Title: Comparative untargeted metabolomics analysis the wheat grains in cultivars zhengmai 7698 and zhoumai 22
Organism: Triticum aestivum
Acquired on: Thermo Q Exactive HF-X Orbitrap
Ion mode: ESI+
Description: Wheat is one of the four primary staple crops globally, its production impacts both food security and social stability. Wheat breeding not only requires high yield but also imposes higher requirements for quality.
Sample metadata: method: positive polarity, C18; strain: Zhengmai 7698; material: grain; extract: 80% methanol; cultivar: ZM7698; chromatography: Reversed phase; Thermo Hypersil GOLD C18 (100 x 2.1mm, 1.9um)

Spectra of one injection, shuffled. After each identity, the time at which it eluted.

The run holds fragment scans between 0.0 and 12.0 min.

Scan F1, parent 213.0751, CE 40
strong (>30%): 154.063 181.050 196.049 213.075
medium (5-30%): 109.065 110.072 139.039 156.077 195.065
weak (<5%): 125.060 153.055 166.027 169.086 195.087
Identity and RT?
The ion is C6H14KN4O2+. Class: Carboxylic acids and derivatives. This ion alone may not settle the call. Retention 1.2 min.
Peak formulas, by exact mass: 110.072: C5H8N3+ loss of CH6KNO2; 153.055: C4H10KN4+ loss of C2H4O2; 156.077: C6H10N3O2+ loss of H4KN; 169.086: C5H14KN4+ loss of CO2; 181.050: C5H10KN4O+ loss of CH4O; 195.065: C6H12KN4O+ loss of H2O; 196.049: C6H11KN3O2+ loss of NH3; 213.075: C6H14KN4O2+ (precursor)

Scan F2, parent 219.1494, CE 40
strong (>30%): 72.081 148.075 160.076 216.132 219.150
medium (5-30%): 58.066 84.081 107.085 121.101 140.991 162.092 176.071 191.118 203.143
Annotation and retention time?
Likely formula C13H18N2O ([M+H]+, ion C13H19N2O+). Retention 0.2 min.
Candidates for C13H18N2O [M+H]+, with the chance of each: CCN1CC2CC(C1)c1cccc(=O)n1C2: 10%; not listed: 90%
Peak formulas, by exact mass: 58.066: C3H8N+ loss of C10H11NO; 72.081: C4H10N+ loss of C9H9NO; 84.081: C5H10N+ loss of C8H9NO; 107.085: C8H11+ loss of C5H8N2O; 121.101: C9H13+ loss of C4H6N2O; 148.075: C9H10NO+ loss of C4H9N; 160.076: C10H10NO+ loss of C3H9N; 162.092: C10H12NO+ loss of C3H7N; 191.118: C11H15N2O+ loss of C2H4; 219.150: C13H19N2O+ (precursor)

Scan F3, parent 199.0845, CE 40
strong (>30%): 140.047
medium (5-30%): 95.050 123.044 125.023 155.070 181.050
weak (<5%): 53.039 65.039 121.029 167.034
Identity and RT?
Likely formula C7H16N2O2 ([M+K]+, ion C7H16KN2O2+). This ion alone may not settle the call. Retention 1.2 min.
Peak formulas, by exact mass: 95.050: C6H7O+ loss of CH9KN2O; 140.047: C5H11KNO+ loss of C2H5NO

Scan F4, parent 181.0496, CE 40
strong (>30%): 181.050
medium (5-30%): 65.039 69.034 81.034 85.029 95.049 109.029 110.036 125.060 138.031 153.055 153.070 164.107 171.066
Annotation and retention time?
The ion is C9H9O4+. Retention 0.1 min.
Peak formulas, by exact mass: 65.039: C5H5+ loss of C4H4O4; 69.034: C4H5O+ loss of C5H4O3; 81.034: C5H5O+ loss of C4H4O3; 85.029: C4H5O2+ loss of C5H4O2; 95.049: C6H7O+ loss of C3H2O3; 109.029: C6H5O2+ loss of C3H4O2; 110.036: C6H6O2+•; 125.060: C7H9O2+ loss of C2O2; 138.031: C7H6O3+•; 153.055: C8H9O3+ loss of CO; 181.050: C9H9O4+ (precursor)

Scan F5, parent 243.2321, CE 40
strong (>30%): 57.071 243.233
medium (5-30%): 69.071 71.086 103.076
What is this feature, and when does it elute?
Likely formula C15H30O2 ([M+H]+, ion C15H31O2+). Retention 0.4 min.
Candidates for C15H30O2 [M+H]+, with the chance of each: Methyl tetradecanoate, CCCCCCCCCCCCCC(=O)OC: 22%; Pentadecanoic acid, CCCCCCCCCCCCCCC(=O)O: 6%; not listed: 72%
Peak formulas, by exact mass: 57.071: C4H9+ loss of C11H22O2; 69.071: C5H9+ loss of C10H22O2; 71.086: C5H11+ loss of C10H20O2; 103.076: C5H11O2+ loss of C10H20; 243.233: C15H31O2+ (precursor)

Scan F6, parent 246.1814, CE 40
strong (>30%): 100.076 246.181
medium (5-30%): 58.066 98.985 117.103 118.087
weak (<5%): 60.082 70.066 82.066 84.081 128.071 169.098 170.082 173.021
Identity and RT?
The ion is C11H24N3O3+. Class: Carboxylic acids and derivatives. Retention 1.3 min.
Candidates for C11H24N3O3 [M]+, with the chance of each: C[N+](C)(C)CC(=O)NCCCCC(N)C(=O)O: 22%; C[N+](C)(C)CC(=O)NC(CCCCN)C(=O)O (in silico): 12%; not listed: 66%
Peak formulas, by exact mass: 58.066: C3H8N+ loss of C8H16N2O3; 60.082: C3H10N+ loss of C8H14N2O3; 70.066: C4H8N+ loss of C7H16N2O3; 84.081: C5H10N+ loss of C6H14N2O3; 100.076: C5H10NO+ loss of C6H14N2O2; 117.103: C5H13N2O+ loss of C6H11NO2; 118.087: C5H12NO2+ loss of C6H12N2O; 246.181: C11H24N3O3+ (precursor)

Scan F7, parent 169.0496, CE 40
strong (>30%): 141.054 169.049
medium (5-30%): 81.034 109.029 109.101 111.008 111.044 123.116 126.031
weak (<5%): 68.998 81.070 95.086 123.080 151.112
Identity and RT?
The ion is C8H9O4+. Retention 0.2 min.
Peak formulas, by exact mass: 68.998: C3HO2+ loss of C5H8O2; 81.034: C5H5O+ loss of C3H4O3; 81.070: C6H9+ loss of C2O4; 109.029: C6H5O2+ loss of C2H4O2; 111.008: C5H3O3+ loss of C3H6O; 111.044: C6H7O2+ loss of C2H2O2; 126.031: C6H6O3+•; 141.054: C7H9O3+ loss of CO; 169.049: C8H9O4+ (precursor)

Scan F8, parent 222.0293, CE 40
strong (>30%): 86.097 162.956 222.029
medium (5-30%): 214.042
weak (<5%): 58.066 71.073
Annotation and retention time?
Phosphocholine, C[N+](C)(C)CCOP(=O)([O-])O; C5H14NO4P, [M+K]+. No standard was run. Retention 1.3 min.
Candidates for C5H14NO4P [M+K]+, with the chance of each: Phosphocholine, C[N+](C)(C)CCOP(=O)([O-])O: 91%; not listed: 9%
Peak formulas, by exact mass: 58.066: C3H8N+ dimethyliminium; 86.097: C5H12N+ loss of H2KO4P; 162.956: C2H5KO4P+ loss of C3H9N; 222.029: C5H14KNO4P+ (precursor)

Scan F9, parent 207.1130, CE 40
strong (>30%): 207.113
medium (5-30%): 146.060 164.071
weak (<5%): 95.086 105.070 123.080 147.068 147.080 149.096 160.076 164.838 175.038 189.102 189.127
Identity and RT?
Likely formula C11H14N2O2 ([M+H]+, ion C11H15N2O2+). Retention 0.1 min.
Peak formulas, by exact mass: 95.086: C7H11+ loss of C4H4N2O2; 105.070: C8H9+ loss of C3H6N2O2; 123.080: C8H11O+ loss of C3H4N2O; 146.060: C9H8NO+ loss of C2H7NO; 147.080: C10H11O+ loss of CH4N2O; 149.096: C10H13O+ loss of CH2N2O; 160.076: C10H10NO+ loss of CH5NO; 164.071: C9H10NO2+ loss of C2H5N; 189.102: C11H13N2O+ loss of H2O; 207.113: C11H15N2O2+ (precursor)

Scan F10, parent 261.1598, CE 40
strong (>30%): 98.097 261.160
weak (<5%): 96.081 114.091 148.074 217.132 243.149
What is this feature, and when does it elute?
Likely formula C15H20N2O2 ([M+H]+, ion C15H21N2O2+). Retention 0.1 min.
Candidates for C15H20N2O2 [M+H]+, with the chance of each: Baptifoline, O=c1cccc2n1CC1CC2CN2CCC(O)CC12: 10%; O=c1cccc2n1CC1CC2CN2CCCCC12O: 6%; not listed: 84%
Peak formulas, by exact mass: 98.097: C6H12N+ loss of C9H9NO2; 114.091: C6H12NO+ loss of C9H9NO; 261.160: C15H21N2O2+ (precursor)

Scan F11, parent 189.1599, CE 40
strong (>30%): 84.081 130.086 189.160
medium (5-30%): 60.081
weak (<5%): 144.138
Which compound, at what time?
The ion is C9H21N2O2+. Retention 1.3 min.
Peak formulas, by exact mass: 60.081: C3H10N+ loss of C6H11NO2; 84.081: C5H10N+ loss of C4H11NO2; 130.086: C6H12NO2+ loss of C3H9N; 144.138: C8H18NO+ loss of CH3NO; 189.160: C9H21N2O2+ (precursor)

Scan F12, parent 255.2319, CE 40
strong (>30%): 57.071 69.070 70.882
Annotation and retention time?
The ion is C16H31O2+. Retention 0.1 min.
Candidates for C16H30O2 [M+H]+, with the chance of each: 12E-Tetradecenyl acetate, CC=CCCCCCCCCCCCOC(C)=O: 8%; 10Z-Tetradecenyl acetate, CCCC=CCCCCCCCCCOC(C)=O: 3%; not listed: 89%
Peak formulas, by exact mass: 57.071: C4H9+ loss of C12H22O2; 69.070: C5H9+ loss of C11H22O2

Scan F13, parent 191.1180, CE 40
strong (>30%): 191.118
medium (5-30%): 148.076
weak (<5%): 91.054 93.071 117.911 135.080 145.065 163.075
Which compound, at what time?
The ion is C11H15N2O+. Class: Lupin alkaloids. Possibly formed in the source. Retention 0.1 min.
Peak formulas, by exact mass: 91.054: C7H7+ loss of C4H8N2O; 93.071: C7H9+ loss of C4H6N2O; 135.080: C9H11O+ loss of C2H4N2; 145.065: C10H9O+ loss of CH6N2; 148.076: C9H10NO+ loss of C2H5N; 191.118: C11H15N2O+ (precursor)

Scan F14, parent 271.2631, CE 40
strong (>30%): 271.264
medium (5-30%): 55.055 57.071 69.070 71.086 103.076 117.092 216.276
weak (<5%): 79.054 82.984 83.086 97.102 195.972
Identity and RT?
Likely formula C17H34O2 ([M+H]+, ion C17H35O2+). Retention 0.2 min.
Peak formulas, by exact mass: 55.055: C4H7+; 57.071: C4H9+; 69.070: C5H9+; 71.086: C5H11+; 79.054: C6H7+ loss of C11H28O2; 83.086: C6H11+ loss of C11H24O2; 97.102: C7H13+ loss of C10H22O2; 103.076: C5H11O2+ loss of C12H24; 117.092: C6H13O2+ loss of C11H22; 271.264: C17H35O2+ (precursor)

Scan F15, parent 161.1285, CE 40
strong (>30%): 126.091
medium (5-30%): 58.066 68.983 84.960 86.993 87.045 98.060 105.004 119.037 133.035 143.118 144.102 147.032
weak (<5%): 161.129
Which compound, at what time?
The ion is C7H17N2O2+. Retention 1.2 min.
Peak formulas, by exact mass: 58.066: C3H8N+ loss of C4H9NO2; 87.045: C4H7O2+ loss of C3H10N2; 98.060: C5H8NO+ loss of C2H9NO; 126.091: C7H12NO+ loss of H2O + NH3; 143.118: C7H15N2O+ loss of H2O; 144.102: C7H14NO2+ loss of NH3; 161.129: C7H17N2O2+ (precursor)

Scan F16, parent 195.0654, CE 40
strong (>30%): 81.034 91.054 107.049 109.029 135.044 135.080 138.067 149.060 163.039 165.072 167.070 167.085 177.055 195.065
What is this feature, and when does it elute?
The ion is C10H11O4+. Retention 0.4 min.
Peak formulas, by exact mass: 81.034: C5H5O+ loss of C5H6O3; 91.054: C7H7+ loss of C3H4O4; 107.049: C7H7O+ loss of C3H4O3; 109.029: C6H5O2+ loss of C4H6O2; 135.044: C8H7O2+ loss of C2H4O2; 149.060: C9H9O2+ loss of CH2O2; 163.039: C9H7O3+ loss of CH4O; 167.070: C9H11O3+ loss of CO; 177.055: C10H9O3+ loss of H2O; 195.065: C10H11O4+ (precursor)

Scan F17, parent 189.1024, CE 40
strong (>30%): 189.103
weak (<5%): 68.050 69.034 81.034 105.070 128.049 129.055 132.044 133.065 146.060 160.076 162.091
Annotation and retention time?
Best ion formula, uncertain: C11H13N2O+. Retention 0.1 min.
Peak formulas, by exact mass: 68.050: C4H6N+ loss of C7H7NO; 69.034: C4H5O+ loss of C7H8N2; 81.034: C5H5O+ loss of C6H8N2; 105.070: C8H9+ loss of C3H4N2O; 128.049: C9H6N+ loss of C2H7NO; 133.065: C9H9O+ loss of C2H4N2; 146.060: C9H8NO+ loss of C2H5N; 160.076: C10H10NO+ loss of CH3N; 162.091: C10H12NO+ loss of HCN; 189.103: C11H13N2O+ (precursor)

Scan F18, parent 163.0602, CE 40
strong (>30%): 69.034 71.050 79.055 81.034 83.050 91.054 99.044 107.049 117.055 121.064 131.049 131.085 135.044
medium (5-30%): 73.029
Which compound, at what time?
The ion is C6H11O5+. Retention 0.1 min.
Peak formulas, by exact mass: 69.034: C4H5O+ loss of C2H6O4; 71.050: C4H7O+ loss of C2H4O4; 73.029: C3H5O2+ loss of C3H6O3; 81.034: C5H5O+ loss of CH6O4; 83.050: C5H7O+ loss of CH4O4; 99.044: C5H7O2+ loss of CH2O2 + H2O; 117.055: C5H9O3+ loss of CH2O2
